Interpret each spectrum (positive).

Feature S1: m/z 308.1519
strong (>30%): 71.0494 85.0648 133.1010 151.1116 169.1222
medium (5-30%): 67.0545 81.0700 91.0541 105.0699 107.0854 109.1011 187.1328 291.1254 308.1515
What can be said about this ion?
Ion formula C13H26NO5S+; adduct and structure open. Likely class: Carboxylic acids and derivatives. It comes off at 2.5 min.
Annotated peaks: 308.1515: precursor; 291.1254: C13H23O5S+ loss of NH3; 187.1328: C10H19O3+ loss of C3H7NO2S; 169.1222: C10H17O2+ loss of C3H9NO3S; 151.1116: C10H15O+ loss of C3H11NO4S; 133.1010: C10H13+ loss of C3H13NO5S; 109.1011: C8H13+ loss of C5H13NO5S; 107.0854: C8H11+; 105.0699: C8H9+; 91.0541: C7H7+; 85.0648: C5H9O+; 81.0700: C6H9+; 71.0494: C4H7O+; 67.0545: C5H7+

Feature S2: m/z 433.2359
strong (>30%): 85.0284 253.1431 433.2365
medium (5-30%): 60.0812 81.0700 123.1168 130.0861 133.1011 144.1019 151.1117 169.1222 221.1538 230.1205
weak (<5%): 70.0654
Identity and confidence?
Ion C20H37N2O6S+, likely [M+H]+ of C20H36N2O6S; structure open. It comes off at 2.8 min.
Annotated peaks: 433.2365: precursor; 253.1431: C14H21O4+ loss of C6H16N2O2S; 230.1205: C11H20NO2S+; 221.1538: C14H21O2+; 169.1222: C10H17O2+; 151.1117: C10H15O+; 144.1019: C7H14NO2+; 133.1011: C10H13+; 130.0861: C6H12NO2+; 123.1168: C9H15+; 85.0284: C4H5O2+; 81.0700: C6H9+; 70.0654: C4H8N+; 60.0812: C3H10N+
Ranked candidates for C20H36N2O6S [M+H]+: CCCCCC=CC(CC(=O)OC(CC(=O)[O-])C[N+](C)(C)C)SCC(N)C(=O)O (in silico), p=0.14; CCCCCC=CC(CC(=O)OC(CCC(=O)[O-])[N+](C)(C)C)SCC(N)C(=O)O (in silico), p=0.03; not listed, p=0.83

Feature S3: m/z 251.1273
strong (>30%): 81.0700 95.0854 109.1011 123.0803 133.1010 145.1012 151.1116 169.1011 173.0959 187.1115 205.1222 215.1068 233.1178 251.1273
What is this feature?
Ion formula C14H19O4+; adduct and structure open. It comes off at 2.7 min.
Annotated peaks: 251.1273: precursor; 233.1178: C14H17O3+ loss of H2O; 215.1068: C14H15O2+ loss of 2 H2O; 205.1222: C13H17O2+ loss of CH2O2; 187.1115: C13H15O+ loss of CH2O2 + H2O; 173.0959: C12H13O+ loss of C2H6O3; 169.1011: C13H13+ loss of CH6O4; 151.1116: C10H15O+ loss of C4H4O3; 145.1012: C11H13+ loss of C3H6O4; 133.1010: C10H13+ loss of C4H6O4; 123.0803: C8H11O+ loss of C6H8O3; 109.1011: C8H13+ loss of C6H6O4; 95.0854: C7H11+ loss of C7H8O4; 81.0700: C6H9+ loss of C8H10O4

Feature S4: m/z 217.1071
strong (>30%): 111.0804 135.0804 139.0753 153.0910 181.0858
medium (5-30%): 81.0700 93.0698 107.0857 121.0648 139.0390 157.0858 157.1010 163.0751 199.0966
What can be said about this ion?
Ion formula C10H17O5+; adduct and structure open. It comes off at 2.4 min.
Annotated peaks: 199.0966: C10H15O4+ loss of H2O; 181.0858: C10H13O3+ loss of 2 H2O; 163.0751: C10H11O2+ loss of 3 H2O; 157.0858: C8H13O3+ loss of C2H4O2; 153.0910: C9H13O2+ loss of CH2O2 + H2O; 139.0753: C8H11O2+ loss of C2H6O3; 139.0390: C7H7O3+ loss of C3H10O2; 135.0804: C9H11O+ loss of CH6O4; 121.0648: C8H9O+ loss of C2H8O4; 111.0804: C7H11O+ loss of C3H6O4; 107.0857: C8H11+ loss of C2H6O5; 93.0698: C7H9+ loss of C3H8O5; 81.0700: C6H9+ loss of C4H8O5

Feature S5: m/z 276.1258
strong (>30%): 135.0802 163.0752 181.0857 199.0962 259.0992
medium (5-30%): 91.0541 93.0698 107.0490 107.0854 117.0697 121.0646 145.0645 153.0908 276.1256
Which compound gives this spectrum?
Ion formula C12H22NO4S+; adduct and structure open. It comes off at 2.4 min.
Annotated peaks: 276.1256: precursor; 259.0992: C12H19O4S+ loss of NH3; 199.0962: C10H15O4+ loss of C2H7NS; 181.0857: C10H13O3+ loss of C2H9NOS; 163.0752: C10H11O2+ loss of C2H11NO2S; 153.0908: C9H13O2+ loss of C3H9NO2S; 145.0645: C10H9O+ loss of C2H13NO3S; 135.0802: C9H11O+ loss of C3H11NO3S; 121.0646: C8H9O+ loss of C4H13NO3S; 117.0697: C9H9+ loss of C3H13NO4S; 107.0854: C8H11+ loss of C4H11NO4S; 107.0490: C7H7O+ loss of C5H15NO3S; 93.0698: C7H9+ loss of C5H13NO4S; 91.0541: C7H7+ loss of C5H15NO4S

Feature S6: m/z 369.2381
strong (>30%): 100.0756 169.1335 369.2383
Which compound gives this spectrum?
Best ion formula, uncertain: C19H33N2O5+. It comes off at 2.9 min.
Annotated peaks: 369.2383: precursor; 169.1335: C9H17N2O+; 100.0756: C5H10NO+

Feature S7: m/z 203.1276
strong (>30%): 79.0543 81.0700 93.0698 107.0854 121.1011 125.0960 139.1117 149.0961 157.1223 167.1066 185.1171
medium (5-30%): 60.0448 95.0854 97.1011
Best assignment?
Ion C10H19O4+, likely [M+H]+ of C10H18O4; structure open. It comes off at 2.8 min.
Annotated peaks: 185.1171: C10H17O3+ loss of H2O; 167.1066: C10H15O2+ loss of 2 H2O; 157.1223: C9H17O2+ loss of CH2O2; 149.0961: C10H13O+ loss of 3 H2O; 139.1117: C9H15O+ loss of CH2O2 + H2O; 125.0960: C8H13O+ loss of C2H6O3; 121.1011: C9H13+ loss of CH6O4; 107.0854: C8H11+ loss of C2H8O4; 97.1011: C7H13+ loss of C3H6O4; 95.0854: C7H11+ loss of C3H8O4; 93.0698: C7H9+ loss of C3H10O4; 81.0700: C6H9+ loss of C4H10O4; 79.0543: C6H7+ loss of C4H12O4

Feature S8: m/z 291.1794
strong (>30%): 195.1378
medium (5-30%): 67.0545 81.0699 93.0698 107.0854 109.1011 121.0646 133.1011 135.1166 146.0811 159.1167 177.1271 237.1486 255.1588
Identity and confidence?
Ion C14H27O6+, likely [M+H]+ of C14H26O6; structure open. It comes off at 2.6 min.
Annotated peaks: 255.1588: C14H23O4+ loss of 2 H2O; 237.1486: C14H21O3+ loss of 3 H2O; 195.1378: C12H19O2+ loss of C2H8O4; 177.1271: C12H17O+ loss of C2H10O5; 159.1167: C12H15+ loss of C2H12O6; 135.1166: C10H15+ loss of C4H12O6; 133.1011: C10H13+ loss of C4H14O6; 121.0646: C8H9O+ loss of C6H18O5; 109.1011: C8H13+ loss of C6H14O6; 107.0854: C8H11+ loss of C6H16O6; 93.0698: C7H9+ loss of C7H18O6; 81.0699: C6H9+; 67.0545: C5H7+

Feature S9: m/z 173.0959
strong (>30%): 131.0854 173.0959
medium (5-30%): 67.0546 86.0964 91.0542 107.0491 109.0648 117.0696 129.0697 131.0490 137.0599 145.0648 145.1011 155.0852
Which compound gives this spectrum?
Formula only (level 4): ion C12H13O+; adduct uncertain. It comes off at 2.8 min.
Annotated peaks: 173.0959: precursor; 155.0852: C12H11+ loss of H2O; 145.1011: C11H13+ loss of CO; 145.0648: C10H9O+ loss of C2H4; 131.0854: C10H11+ loss of C2H2O; 131.0490: C9H7O+ loss of C3H6; 129.0697: C10H9+ loss of C2H4O; 117.0696: C9H9+ loss of C3H4O; 109.0648: C7H9O+ loss of C5H4; 107.0491: C7H7O+ loss of C5H6; 91.0542: C7H7+ loss of C5H6O; 67.0546: C5H7+ loss of C7H6O

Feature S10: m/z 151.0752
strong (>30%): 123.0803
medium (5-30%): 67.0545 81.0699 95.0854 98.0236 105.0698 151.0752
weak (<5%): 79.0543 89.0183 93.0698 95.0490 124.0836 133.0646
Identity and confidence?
Ion formula C9H11O2+; adduct and structure open. It comes off at 2.8 min.
Annotated peaks: 151.0752: precursor; 123.0803: C8H11O+ loss of CO; 105.0698: C8H9+ loss of CH2O2; 95.0854: C7H11+ loss of C2O2; 95.0490: C6H7O+ loss of C3H4O; 93.0698: C7H9+ loss of C2H2O2; 81.0699: C6H9+ loss of C3H2O2; 79.0543: C6H7+ loss of C3H4O2; 67.0545: C5H7+ loss of C4H4O2

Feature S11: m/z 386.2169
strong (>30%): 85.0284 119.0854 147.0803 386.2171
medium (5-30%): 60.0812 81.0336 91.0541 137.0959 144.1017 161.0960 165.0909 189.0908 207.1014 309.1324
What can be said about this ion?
Ion C19H32NO7+, likely [M+H]+ of C19H31NO7; structure open. Likely class: Fatty Acyls. It comes off at 2.8 min.
Annotated peaks: 386.2171: precursor; 309.1324: C16H21O6+ loss of C3H11NO; 207.1014: C12H15O3+ loss of C7H17NO4; 189.0908: C12H13O2+ loss of C7H19NO5; 165.0909: C10H13O2+; 161.0960: C11H13O+; 147.0803: C10H11O+; 144.1017: C7H14NO2+; 137.0959: C9H13O+; 119.0854: C9H11+; 91.0541: C7H7+; 85.0284: C4H5O2+; 81.0336: C5H5O+; 60.0812: C3H10N+

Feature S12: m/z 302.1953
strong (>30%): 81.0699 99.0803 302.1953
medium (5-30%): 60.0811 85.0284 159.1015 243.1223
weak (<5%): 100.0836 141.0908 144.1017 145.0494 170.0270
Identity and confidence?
Ion C15H28NO5+, likely [M+H]+ of C15H27NO5; structure open. It comes off at 2.4 min.
Annotated peaks: 302.1953: precursor; 243.1223: C12H19O5+ loss of C3H9N; 159.1015: C8H15O3+ loss of C7H13NO2; 144.1017: C7H14NO2+ loss of C8H14O3; 99.0803: C6H11O+; 85.0284: C4H5O2+; 81.0699: C6H9+; 60.0811: C3H10N+
Ranked candidates for C15H27NO5 [M+H]+: CC1CCCC(CC(=O)OC(CC(=O)[O-])C[N+](C)(C)C)O1 (in silico), p=0.12; CCC1CCC(CC(=O)OC(CC(=O)[O-])C[N+](C)(C)C)O1 (in silico), p=0.03; not listed, p=0.85

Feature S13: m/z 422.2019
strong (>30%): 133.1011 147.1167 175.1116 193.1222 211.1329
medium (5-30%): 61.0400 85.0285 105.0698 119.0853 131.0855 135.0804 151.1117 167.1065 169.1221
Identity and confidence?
Ion C18H32NO10+, likely [M+NH4]+ of C18H28O10; structure open. It comes off at 2.3 min.
Annotated peaks: 211.1329: C12H19O3+; 193.1222: C12H17O2+; 175.1116: C12H15O+; 169.1221: C10H17O2+; 167.1065: C10H15O2+; 151.1117: C10H15O+; 147.1167: C11H15+; 135.0804: C9H11O+; 133.1011: C10H13+; 131.0855: C10H11+; 119.0853: C9H11+; 105.0698: C8H9+; 85.0285: C4H5O2+

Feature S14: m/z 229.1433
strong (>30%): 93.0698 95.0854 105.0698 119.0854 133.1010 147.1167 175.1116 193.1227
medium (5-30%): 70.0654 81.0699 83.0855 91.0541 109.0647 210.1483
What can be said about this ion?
C12H21O4+ fits the precursor and fragments; [M+H]+ of C12H20O4. Structure not assigned. It comes off at 2.7 min.
Annotated peaks: 193.1227: C12H17O2+ loss of 2 H2O; 175.1116: C12H15O+ loss of 3 H2O; 147.1167: C11H15+ loss of CH6O4; 133.1010: C10H13+ loss of C2H8O4; 119.0854: C9H11+ loss of C3H10O4; 109.0647: C7H9O+ loss of C5H12O3; 105.0698: C8H9+ loss of C4H12O4; 95.0854: C7H11+ loss of C5H10O4; 93.0698: C7H9+ loss of C5H12O4; 91.0541: C7H7+ loss of C5H14O4; 83.0855: C6H11+ loss of C6H10O4; 81.0699: C6H9+ loss of C6H12O4

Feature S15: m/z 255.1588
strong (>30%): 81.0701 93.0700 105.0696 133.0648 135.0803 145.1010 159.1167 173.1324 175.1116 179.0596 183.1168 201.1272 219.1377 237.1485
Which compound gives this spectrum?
Ion C14H23O4+, likely [M+H]+ of C14H22O4; structure open. It comes off at 2.4 min.
Annotated peaks: 237.1485: C14H21O3+ loss of H2O; 219.1377: C14H19O2+ loss of 2 H2O; 201.1272: C14H17O+ loss of 3 H2O; 183.1168: C14H15+ loss of H8O4; 175.1116: C12H15O+ loss of C2H8O3; 173.1324: C13H17+ loss of CH6O4; 159.1167: C12H15+ loss of C2H8O4; 145.1010: C11H13+ loss of C3H10O4; 135.0803: C9H11O+ loss of C5H12O3; 133.0648: C9H9O+ loss of C5H14O3; 105.0696: C8H9+ loss of C6H14O4; 93.0700: C7H9+ loss of C7H14O4; 81.0701: C6H9+ loss of C8H14O4

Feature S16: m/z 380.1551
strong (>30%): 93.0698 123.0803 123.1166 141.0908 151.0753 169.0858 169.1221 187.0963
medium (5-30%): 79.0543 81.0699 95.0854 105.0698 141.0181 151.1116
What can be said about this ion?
Ion C15H26NO10+, likely [M+NH4]+ of C15H22O10; structure open. It comes off at 2.4 min.
Annotated peaks: 187.0963: C9H15O4+ loss of C6H11NO6; 169.1221: C10H17O2+; 169.0858: C9H13O3+; 151.1116: C10H15O+; 151.0753: C9H11O2+; 141.0908: C8H13O2+; 141.0181: C6H5O4+; 123.1166: C9H15+; 123.0803: C8H11O+; 105.0698: C8H9+; 95.0854: C7H11+; 93.0698: C7H9+; 81.0699: C6H9+; 79.0543: C6H7+

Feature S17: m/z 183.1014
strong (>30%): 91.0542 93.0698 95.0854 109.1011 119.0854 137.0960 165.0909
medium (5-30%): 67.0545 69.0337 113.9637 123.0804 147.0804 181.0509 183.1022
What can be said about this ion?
Ion formula C10H15O3+; adduct and structure open. It comes off at 2.7 min.
Annotated peaks: 183.1022: precursor; 165.0909: C10H13O2+ loss of H2O; 147.0804: C10H11O+ loss of 2 H2O; 137.0960: C9H13O+ loss of CH2O2; 123.0804: C8H11O+ loss of C2H4O2; 119.0854: C9H11+ loss of CH2O2 + H2O; 109.1011: C8H13+ loss of C2H2O3; 95.0854: C7H11+ loss of C3H4O3; 93.0698: C7H9+ loss of C3H6O3; 91.0542: C7H7+ loss of C3H8O3; 69.0337: C4H5O+ loss of C6H10O2; 67.0545: C5H7+ loss of C5H8O3

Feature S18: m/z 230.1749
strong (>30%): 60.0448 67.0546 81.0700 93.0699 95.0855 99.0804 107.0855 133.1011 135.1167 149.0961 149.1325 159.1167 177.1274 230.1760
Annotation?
Ion formula C12H24NO3+; adduct and structure open. It comes off at 2.8 min.
Annotated peaks: 230.1760: precursor; 177.1274: C12H17O+ loss of 2 H2O + NH3; 159.1167: C12H15+ loss of H9NO3; 149.1325: C11H17+ loss of CH7NO3; 149.0961: C10H13O+ loss of C2H11NO2; 135.1167: C10H15+ loss of C2H9NO3; 133.1011: C10H13+ loss of C2H11NO3; 107.0855: C8H11+ loss of C4H13NO3; 99.0804: C6H11O+ loss of C6H13NO2; 95.0855: C7H11+ loss of C5H13NO3; 93.0699: C7H9+ loss of C5H15NO3; 81.0700: C6H9+ loss of C6H15NO3; 67.0546: C5H7+ loss of C7H17NO3

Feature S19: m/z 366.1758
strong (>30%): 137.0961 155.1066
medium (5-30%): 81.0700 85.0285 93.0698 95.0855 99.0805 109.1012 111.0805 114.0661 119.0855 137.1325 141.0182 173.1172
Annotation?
Ion C15H28NO9+, likely [M+NH4]+ of C15H24O9; structure open. It comes off at 2.8 min.
Annotated peaks: 173.1172: C9H17O3+ loss of C6H11NO6; 155.1066: C9H15O2+; 141.0182: C6H5O4+; 137.1325: C10H17+; 137.0961: C9H13O+; 119.0855: C9H11+; 111.0805: C7H11O+; 109.1012: C8H13+; 99.0805: C6H11O+; 95.0855: C7H11+; 93.0698: C7H9+; 85.0285: C4H5O2+; 81.0700: C6H9+

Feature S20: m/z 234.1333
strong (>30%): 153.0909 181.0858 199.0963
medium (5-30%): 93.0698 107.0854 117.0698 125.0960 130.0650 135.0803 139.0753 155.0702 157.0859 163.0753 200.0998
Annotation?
Ion C10H20NO5+, likely [M+NH4]+ of C10H16O5; structure open. It comes off at 2.5 min.
Annotated peaks: 199.0963: C10H15O4+ loss of H2O + NH3; 181.0858: C10H13O3+ loss of 2 H2O + NH3; 163.0753: C10H11O2+ loss of H9NO3; 157.0859: C8H13O3+ loss of C2H7NO2; 155.0702: C8H11O3+ loss of C2H9NO2; 153.0909: C9H13O2+ loss of CH7NO3; 139.0753: C8H11O2+ loss of C2H9NO3; 135.0803: C9H11O+ loss of CH9NO4; 125.0960: C8H13O+ loss of C2H7NO4; 117.0698: C9H9+ loss of CH11NO5; 107.0854: C8H11+ loss of C2H9NO5; 93.0698: C7H9+ loss of C3H11NO5

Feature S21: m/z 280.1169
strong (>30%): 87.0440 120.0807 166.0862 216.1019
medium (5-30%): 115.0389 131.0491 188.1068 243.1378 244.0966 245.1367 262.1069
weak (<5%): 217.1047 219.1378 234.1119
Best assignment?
Ion C14H18NO5+, likely [M+H]+ of C14H17NO5; structure open. Likely class: Carboxylic acids and derivatives. It comes off at 2.9 min.
Annotated peaks: 262.1069: C14H16NO4+ loss of H2O; 244.0966: C14H14NO3+ loss of 2 H2O; 234.1119: C13H16NO3+ loss of CH2O2; 216.1019: C13H14NO2+ loss of CH2O2 + H2O; 188.1068: C12H14NO+ loss of C2H4O4; 166.0862: C9H12NO2+ loss of C5H6O3; 131.0491: C9H7O+ loss of C5H11NO4; 120.0807: C8H10N+ loss of C6H8O5; 115.0389: C5H7O3+ loss of C9H11NO2; 87.0440: C4H7O2+ loss of C10H11NO3
Ranked candidates for C14H17NO5 [M+H]+: 5-[[(1S)-1-carboxy-2-phenylethyl]amino]-5-oxopentanoic acid, O=C(O)CCCC(=O)NC(Cc1ccccc1)C(=O)O, p=0.14; CC(CC(=O)NC(Cc1ccccc1)C(=O)O)C(=O)O (in silico), p=0.04; CC(CC(=O)O)C(=O)NC(Cc1ccccc1)C(=O)O (in silico), p=0.04; not listed, p=0.78

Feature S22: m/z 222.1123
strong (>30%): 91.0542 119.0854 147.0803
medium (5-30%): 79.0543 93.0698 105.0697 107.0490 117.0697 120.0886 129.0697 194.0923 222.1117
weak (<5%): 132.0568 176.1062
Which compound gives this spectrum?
Ion formula C12H16NO3+; adduct and structure open. Likely class: Carboxylic acids and derivatives. It comes off at 2.6 min.
Annotated peaks: 222.1117: precursor; 147.0803: C10H11O+ loss of C2H5NO2; 129.0697: C10H9+ loss of C2H7NO3; 119.0854: C9H11+ loss of C3H5NO3; 117.0697: C9H9+ loss of C3H7NO3; 107.0490: C7H7O+ loss of C5H9NO2; 105.0697: C8H9+ loss of C4H7NO3; 93.0698: C7H9+ loss of C5H7NO3; 91.0542: C7H7+ loss of C5H9NO3; 79.0543: C6H7+ loss of C6H9NO3

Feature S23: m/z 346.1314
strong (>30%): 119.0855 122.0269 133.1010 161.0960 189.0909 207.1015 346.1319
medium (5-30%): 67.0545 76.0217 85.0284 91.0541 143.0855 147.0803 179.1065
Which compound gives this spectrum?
Ion C15H24NO6S+, likely [M+H]+ of C15H23NO6S; structure open. It comes off at 2.8 min.
Annotated peaks: 346.1319: precursor; 207.1015: C12H15O3+ loss of C3H9NO3S; 189.0909: C12H13O2+ loss of C3H11NO4S; 179.1065: C11H15O2+ loss of C4H9NO4S; 161.0960: C11H13O+ loss of C4H11NO5S; 147.0803: C10H11O+ loss of C5H13NO5S; 143.0855: C11H11+; 133.1010: C10H13+; 122.0269: C3H8NO2S+; 119.0855: C9H11+; 91.0541: C7H7+; 85.0284: C4H5O2+; 76.0217: C2H6NS+; 67.0545: C5H7+

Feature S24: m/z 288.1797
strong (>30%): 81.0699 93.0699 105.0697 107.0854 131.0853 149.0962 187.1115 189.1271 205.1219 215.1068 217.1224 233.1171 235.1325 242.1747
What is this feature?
Ion formula C14H26NO5+; adduct and structure open. It comes off at 2.7 min.
Annotated peaks: 242.1747: C13H24NO3+ loss of CH2O2; 235.1325: C14H19O3+ loss of 2 H2O + NH3; 217.1224: C14H17O2+ loss of H9NO3; 205.1219: C13H17O2+ loss of CH9NO3; 189.1271: C13H17O+ loss of CH9NO4; 187.1115: C13H15O+ loss of CH11NO4; 149.0962: C10H13O+ loss of C4H13NO4; 131.0853: C10H11+ loss of C4H15NO5; 107.0854: C8H11+ loss of C6H15NO5; 105.0697: C8H9+ loss of C6H17NO5; 93.0699: C7H9+ loss of C7H17NO5; 81.0699: C6H9+

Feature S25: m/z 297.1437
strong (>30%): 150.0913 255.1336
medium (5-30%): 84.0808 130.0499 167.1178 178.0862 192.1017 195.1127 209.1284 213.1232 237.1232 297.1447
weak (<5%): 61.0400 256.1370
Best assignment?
Best ion formula, uncertain: C14H21N2O5+. It comes off at 2.6 min.
Annotated peaks: 297.1447: precursor; 255.1336: C12H19N2O4+ loss of C2H2O; 237.1232: C12H17N2O3+ loss of C2H4O2; 213.1232: C10H17N2O3+ loss of C4H4O2; 209.1284: C11H17N2O2+ loss of C3H4O3; 195.1127: C10H15N2O2+ loss of C4H6O3; 192.1017: C11H14NO2+ loss of C3H7NO3; 178.0862: C10H12NO2+ loss of C4H9NO3; 167.1178: C9H15N2O+ loss of C5H6O4; 150.0913: C9H12NO+ loss of C5H9NO4; 130.0499: C5H8NO3+ loss of C9H13NO2; 84.0808: C5H10N+

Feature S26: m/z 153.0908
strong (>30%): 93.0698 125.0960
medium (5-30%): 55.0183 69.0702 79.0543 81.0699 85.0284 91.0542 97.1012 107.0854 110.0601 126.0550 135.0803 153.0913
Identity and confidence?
Ion formula C9H13O2+; adduct and structure open. It comes off at 2.7 min.
Annotated peaks: 153.0913: precursor; 135.0803: C9H11O+ loss of H2O; 125.0960: C8H13O+ loss of CO; 107.0854: C8H11+ loss of CH2O2; 97.1012: C7H13+ loss of C2O2; 93.0698: C7H9+ loss of C2H4O2; 91.0542: C7H7+ loss of C2H6O2; 85.0284: C4H5O2+ loss of C5H8; 81.0699: C6H9+ loss of C3H4O2; 79.0543: C6H7+ loss of C3H6O2; 69.0702: C5H9+ loss of C4H4O2; 55.0183: C3H3O+ loss of C6H10O

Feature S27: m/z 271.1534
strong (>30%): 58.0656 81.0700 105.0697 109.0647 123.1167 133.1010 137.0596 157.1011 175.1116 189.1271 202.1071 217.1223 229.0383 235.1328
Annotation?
Ion C14H23O5+, likely [M+H]+ of C14H22O5; structure open. It comes off at 2.4 min.
Annotated peaks: 235.1328: C14H19O3+ loss of 2 H2O; 217.1223: C14H17O2+ loss of 3 H2O; 189.1271: C13H17O+ loss of CH6O4; 175.1116: C12H15O+ loss of C2H8O4; 157.1011: C12H13+ loss of C2H10O5; 137.0596: C8H9O2+ loss of C6H14O3; 133.1010: C10H13+ loss of C4H10O5; 123.1167: C9H15+ loss of C5H8O5; 109.0647: C7H9O+ loss of C7H14O4; 105.0697: C8H9+ loss of C6H14O5; 81.0700: C6H9+ loss of C8H14O5

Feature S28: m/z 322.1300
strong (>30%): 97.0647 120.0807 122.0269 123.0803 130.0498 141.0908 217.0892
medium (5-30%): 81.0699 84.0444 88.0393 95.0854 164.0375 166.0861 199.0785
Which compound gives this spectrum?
Ion C13H24NO6S+, likely [M+H]+ of C13H23NO6S; structure open. Likely class: Carboxylic acids and derivatives. It comes off at 2.4 min.
Annotated peaks: 217.0892: C10H17O3S+ loss of C3H7NO3; 199.0785: C10H15O2S+ loss of C3H9NO4; 166.0861: C9H12NO2+ loss of C4H12O4S; 164.0375: C5H10NO3S+ loss of C8H14O3; 141.0908: C8H13O2+ loss of C5H11NO4S; 130.0498: C5H8NO3+ loss of C8H16O3S; 123.0803: C8H11O+ loss of C5H13NO5S; 122.0269: C3H8NO2S+; 120.0807: C8H10N+; 97.0647: C6H9O+; 95.0854: C7H11+; 88.0393: C3H6NO2+; 84.0444: C4H6NO+; 81.0699: C6H9+

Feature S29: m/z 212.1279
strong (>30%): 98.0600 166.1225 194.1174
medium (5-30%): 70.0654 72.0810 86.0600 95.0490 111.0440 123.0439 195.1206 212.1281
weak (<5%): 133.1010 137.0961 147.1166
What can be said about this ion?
Ion C11H18NO3+, likely [M+H]+ of C11H17NO3; structure open. It comes off at 2.7 min.
Annotated peaks: 212.1281: precursor; 194.1174: C11H16NO2+ loss of H2O; 166.1225: C10H16NO+ loss of CH2O2; 137.0961: C9H13O+ loss of C2H5NO2; 133.1010: C10H13+ loss of CH5NO3; 123.0439: C7H7O2+ loss of C4H11NO; 111.0440: C6H7O2+ loss of C5H11NO; 98.0600: C5H8NO+ loss of C6H10O2; 95.0490: C6H7O+ loss of C5H11NO2; 86.0600: C4H8NO+ loss of C7H10O2; 72.0810: C4H10N+ loss of C7H8O3; 70.0654: C4H8N+ loss of C7H10O3

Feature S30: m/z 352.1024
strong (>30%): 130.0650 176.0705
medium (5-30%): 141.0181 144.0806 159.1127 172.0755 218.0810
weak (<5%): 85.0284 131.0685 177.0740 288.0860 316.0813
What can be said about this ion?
Ion C16H18NO8+, likely [M+H]+ of C16H17NO8; structure open. It comes off at 2.5 min.
Annotated peaks: 218.0810: C12H12NO3+ loss of C4H6O5; 176.0705: C10H10NO2+ loss of C6H8O6; 172.0755: C11H10NO+ loss of C5H8O7; 144.0806: C10H10N+; 141.0181: C6H5O4+; 130.0650: C9H8N+; 85.0284: C4H5O2+
Ranked candidates for C16H17NO8 [M+H]+: O=C(O)Cc1cn(C2OC(C(=O)O)C(O)C(O)C2O)c2ccccc12 (in silico), p=0.19; Indolylacetylglucuronide, O=C(Cc1c[nH]c2ccccc12)OC1OC(C(=O)O)C(O)C(O)C1O, p=0.04; not listed, p=0.77

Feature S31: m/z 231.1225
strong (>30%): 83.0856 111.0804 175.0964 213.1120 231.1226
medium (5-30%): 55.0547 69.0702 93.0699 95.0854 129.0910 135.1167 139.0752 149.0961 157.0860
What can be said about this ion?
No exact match. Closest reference: Suberyl glycine, O=C(O)CCCCCCC(O)=NCC(=O)O ([M+H]+ 232.1179), shifted by -0.9952 (+CH -N). Likely C11H18O5, observed as [M+H]+. Treat the relationship as a lead only. It comes off at 2.6 min.
Annotated peaks: 231.1226: precursor; 213.1120: C11H17O4+ loss of H2O; 175.0964: C8H15O4+ loss of C3H4O; 157.0860: C8H13O3+ loss of C3H6O2; 149.0961: C10H13O+ loss of CH6O4; 139.0752: C8H11O2+ loss of C3H8O3; 129.0910: C7H13O2+ loss of C4H6O3; 111.0804: C7H11O+ loss of C4H8O4; 95.0854: C7H11+ loss of C4H8O5; 93.0699: C7H9+ loss of C4H10O5; 83.0856: C6H11+ loss of C5H8O5; 69.0702: C5H9+ loss of C6H10O5; 55.0547: C4H7+ loss of C7H12O5

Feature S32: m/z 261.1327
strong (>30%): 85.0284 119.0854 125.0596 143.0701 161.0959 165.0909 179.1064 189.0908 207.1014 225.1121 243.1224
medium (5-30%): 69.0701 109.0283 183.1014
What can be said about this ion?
Ion C12H21O6+, likely [M+H]+ of C12H20O6; structure open. It comes off at 2.6 min.
Annotated peaks: 243.1224: C12H19O5+ loss of H2O; 225.1121: C12H17O4+ loss of 2 H2O; 207.1014: C12H15O3+ loss of 3 H2O; 189.0908: C12H13O2+ loss of H8O4; 183.1014: C10H15O3+ loss of C2H6O3; 179.1064: C11H15O2+ loss of CH6O4; 165.0909: C10H13O2+ loss of C2H8O4; 161.0959: C11H13O+ loss of CH8O5; 143.0701: C7H11O3+ loss of C5H10O3; 125.0596: C7H9O2+ loss of C5H12O4; 119.0854: C9H11+ loss of C3H10O6; 109.0283: C6H5O2+ loss of C6H16O4; 85.0284: C4H5O2+ loss of C8H16O4; 69.0701: C5H9+ loss of C7H12O6

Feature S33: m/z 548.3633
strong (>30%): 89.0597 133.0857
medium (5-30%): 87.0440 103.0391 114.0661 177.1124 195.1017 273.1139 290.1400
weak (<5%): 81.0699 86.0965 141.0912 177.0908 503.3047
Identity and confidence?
Ion C24H54NO12+, likely [M+NH4]+ of C24H50O12; structure open. Likely class: Organooxygen compounds. It comes off at 2.9 min.
Annotated peaks: 503.3047: C22H47O12+ loss of C2H7N; 290.1400: C16H20NO4+; 195.1017: C11H15O3+; 177.1124: C8H17O4+; 133.0857: C6H13O3+; 103.0391: C4H7O3+; 89.0597: C4H9O2+; 87.0440: C4H7O2+; 81.0699: C6H9+
Ranked candidates for C24H50O12 [M+NH4]+: CCOCCOCCOCCOCCOCCOCCOCCOCCOCCOCCOCCO (in silico), p=0.13; not listed, p=0.87

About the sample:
Organism: Homo sapiens
MS platform: Q Exactive
Preparation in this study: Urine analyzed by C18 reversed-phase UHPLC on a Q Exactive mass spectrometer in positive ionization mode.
Run details: material: urine; method: C18 RP-UHPLC positive mode, Q Exactive; clinical group: healthy
Dataset: SEED Grants - - Urine
Repository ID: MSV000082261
